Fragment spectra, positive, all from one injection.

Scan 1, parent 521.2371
strong (>30%): 261.124
medium (5-30%): 107.048 [C7H7O+] 136.075 [C8H10NO+] 137.087 154.074 155.081 [C7H11N2O2+] 168.981 184.985 233.128 [C13H17N2O2+] 261.015 262.126 263.128
weak (<5%): 300.069 432.200
Result: Ion formula C28H33N4O6+; adduct and structure open. Confidence 1.00. Elutes at 121 s.

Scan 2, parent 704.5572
strong (>30%): 563.535 [C37H71O3+] 564.543 704.556
medium (5-30%): 184.071 [C5H15NO4P+] 308.293 [C20H38NO+] 565.543 566.548
weak (<5%): 109.099 225.258 [C16H33+] 265.248 282.282 309.295 364.264 701.557
Result: Ion formula C39H79NO7P+; adduct and structure open. Confidence 0.99. Elutes at 725 s.

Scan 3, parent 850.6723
strong (>30%): 850.668 [precursor]
medium (5-30%): 147.068 163.856 184.072 [C5H15NO4P+] 225.043 281.050 299.061 300.067 355.070 355.123 356.073 359.025 371.106 684.651
Result: Level 3: PC O-42:5 | C50H92NO7P | [M+H]+. Elutes at 746 s.

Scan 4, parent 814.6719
strong (>30%): 264.268 [C18H34N+]
medium (5-30%): 184.073 252.266 [C17H34N+] 265.272 266.271 282.280 [C18H36NO+] 283.285 355.069 616.601 [C41H78NO2+] 632.628 [C42H82NO2+] 634.609 [C41H80NO3+] 635.606 [C45H79O+] 796.658 [C47H90NO8+ (loss of H2O)] 797.663
Result: [M+H]+ of HexCer 41:1;O3, C47H91NO9. Confidence 0.91. Elutes at 863 s.

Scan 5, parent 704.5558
strong (>30%): 184.073 [C5H15NO4P+] 563.536 [C37H71O3+] 564.542 704.555 [precursor]
medium (5-30%): 308.293 [C20H38NO+] 565.539 702.560
weak (<5%): 183.132 185.076 187.073 223.109 579.336 701.529 702.614
Result: Ion formula C39H79NO7P+; adduct and structure open. Likely class: Glycerophospholipids. Confidence 0.99. Elutes at 869 s.

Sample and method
Source given for the study: mixed oral bacterial isolates
MS platform: maXis
Sample metadata: material: biofilm extract; medium: SHI medium with sucrose
Study: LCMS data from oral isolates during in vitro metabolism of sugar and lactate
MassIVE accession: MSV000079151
